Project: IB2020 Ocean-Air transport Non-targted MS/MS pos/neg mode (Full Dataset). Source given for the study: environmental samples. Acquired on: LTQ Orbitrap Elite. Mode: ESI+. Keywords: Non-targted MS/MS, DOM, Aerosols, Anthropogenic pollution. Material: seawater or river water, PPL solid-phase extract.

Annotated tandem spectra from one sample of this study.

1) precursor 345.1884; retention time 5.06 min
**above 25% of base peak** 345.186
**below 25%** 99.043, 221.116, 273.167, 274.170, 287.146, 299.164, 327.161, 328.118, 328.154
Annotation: C15H30NaO7+; most likely C15H30O7 as [M+Na]+. No structure assigned.
Chance of each structure for C15H30O7 [M+Na]+: CCCCOCCOCCOCCOCCOCCC(=O)O, p=0.26 | CC(O)COC(C)COC(C)COC(C)COCCC(=O)O, p=0.07 | CC(O)COC(C)COC(C)COC(C)COC(C)C(=O)O (in silico), p=0.06 | something else, p=0.61
Fragment ions: 99.043: C5H7O2+ | 273.167: C12H26NaO5+ (loss of C3H4O2) | 287.146: C12H24NaO6+ (loss of C3H6O) | 345.186: precursor

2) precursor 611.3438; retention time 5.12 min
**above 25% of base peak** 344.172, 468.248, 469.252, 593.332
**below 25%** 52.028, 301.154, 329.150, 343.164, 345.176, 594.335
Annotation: C33H47N4O7+; most likely C33H46N4O7 as [M+H]+. No structure assigned. Likely class: Tetrapyrroles and derivatives.
Chance of each structure for C33H46N4O7 [M+H]+: CCC1C(C=C2NC(Cc3[nH]c(CC4NC(=O)C(C(C)O)=C4C)c(C)c3CCC(=O)O)=C(CCC(=O)O)C2C)NC(=O)C1C, p=0.06 | CC=C1C(O)NC(Cc2[nH]c(C=c3[nH]c(=C(O)C4NC(=O)C(C)C4CC)c(C)c3CCC(=O)O)c(CCC(=O)O)c2C)C1C, p=0.06 | something else, p=0.88
Fragment ions: 301.154: C17H21N2O3+ | 343.164: C19H23N2O4+ | 344.172: C19H24N2O4+• | 468.248: C26H34N3O5+ | 593.332: C33H45N4O6+ (loss of H2O)

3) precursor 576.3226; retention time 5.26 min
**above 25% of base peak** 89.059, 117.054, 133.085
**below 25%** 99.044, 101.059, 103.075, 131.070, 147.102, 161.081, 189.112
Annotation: C24H50NO14+; most likely C24H46O14 as [M+NH4]+. No structure assigned. Likely class: Carboxylic acids and derivatives.
Chance of each structure for C24H46O14 [M+NH4]+: O=C(O)CCOCCOCCOCCOCCOCCOCCOCCOCCOCCOCCC(=O)O, p=0.24 | COC(=O)COCCOCCOCCOCCOCCOCCOCCOCCOCCOCC(=O)OC, p=0.22 | something else, p=0.54
Fragment ions: 89.059: C4H9O2+ | 99.044: C5H7O2+ | 101.059: C5H9O2+ | 103.075: C5H11O2+ | 117.054: C5H9O3+ | 131.070: C6H11O3+ | 133.085: C6H13O3+ | 147.102: C7H15O3+ | 161.081: C7H13O4+ | 189.112: C9H17O4+

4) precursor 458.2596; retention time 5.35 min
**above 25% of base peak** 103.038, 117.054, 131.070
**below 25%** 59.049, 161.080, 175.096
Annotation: C19H40NO11+; most likely C19H36O11 as [M+NH4]+. No structure assigned. Likely class: Carboxylic acids and derivatives.
Chance of each structure for C19H36O11 [M+NH4]+: CCOC(=O)COCCOCCOCCOCCOCCOCCOCC(=O)OC (in silico), p=0.17 | something else, p=0.83
Fragment ions: 59.049: C3H7O+ | 103.038: C4H7O3+ | 117.054: C5H9O3+ | 131.070: C6H11O3+ | 161.080: C7H13O4+ | 175.096: C8H15O4+

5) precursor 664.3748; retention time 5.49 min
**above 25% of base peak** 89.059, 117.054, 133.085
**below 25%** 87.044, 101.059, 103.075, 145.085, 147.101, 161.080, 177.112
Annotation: C28H58NO16+; most likely C28H54O16 as [M+NH4]+. No structure assigned. Likely class: Carboxylic acids and derivatives.
Chance of each structure for C28H54O16 [M+NH4]+: COC(=O)COCCOCCOCCOCCOCCOCCOCCOCCOCCOCCOCCOCC(=O)OC, p=0.46 | O=C(O)CCOCCOCCOCCOCCOCCOCCOCCOCCOCCOCCOCCOCCC(=O)O, p=0.20 | something else, p=0.34
Fragment ions: 87.044: C4H7O2+ | 89.059: C4H9O2+ | 101.059: C5H9O2+ | 103.075: C5H11O2+ | 117.054: C5H9O3+ | 133.085: C6H13O3+ | 145.085: C7H13O3+ | 147.101: C7H15O3+ | 161.080: C7H13O4+ | 177.112: C8H17O4+

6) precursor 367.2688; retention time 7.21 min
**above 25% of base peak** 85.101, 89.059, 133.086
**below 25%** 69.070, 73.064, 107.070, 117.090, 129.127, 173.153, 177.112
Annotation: C18H39O7+; most likely C18H38O7 as [M+H]+. No structure assigned. Likely class: Organooxygen compounds.
Chance of each structure for C18H38O7 [M+H]+: CCC(C)CCOCCOCCOCCOCCOCCOCCO, p=0.09 | CCCCCCOCCOCCOCCOCCOCCOCCO, p=0.08 | something else, p=0.83
Fragment ions: 73.064: C4H9O+ | 85.101: C6H13+ | 89.059: C4H9O2+ | 107.070: C4H11O3+ | 117.090: C6H13O2+ | 129.127: C8H17O+ | 133.086: C6H13O3+ | 173.153: C10H21O2+ | 177.112: C8H17O4+

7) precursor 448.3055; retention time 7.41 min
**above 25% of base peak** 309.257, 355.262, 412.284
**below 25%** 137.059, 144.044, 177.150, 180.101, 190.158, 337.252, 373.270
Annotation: The ion is C26H42NO5+. Likely class: Steroids and steroid derivatives.
Fragment ions: 137.059: C8H9O2+ | 144.044: C9H6NO+ | 180.101: C10H14NO2+ | 190.158: C13H20N+ | 309.257: C23H33+ | 337.252: C24H33O+ | 355.262: C24H35O2+ (loss of C2H7NO3) | 412.284: C26H38NO3+ (loss of 2 H2O)

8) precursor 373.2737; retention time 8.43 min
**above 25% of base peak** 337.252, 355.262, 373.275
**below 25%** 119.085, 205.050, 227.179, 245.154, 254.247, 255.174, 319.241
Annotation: The ion is C24H37O3+. Likely class: Steroids and steroid derivatives.
Fragment ions: 119.085: C9H11+ | 227.179: C17H23+ | 245.154: C16H21O2+ | 255.174: C18H23O+ | 319.241: C24H31+ (loss of 3 H2O) | 337.252: C24H33O+ (loss of 2 H2O) | 355.262: C24H35O2+ (loss of H2O) | 373.275: precursor
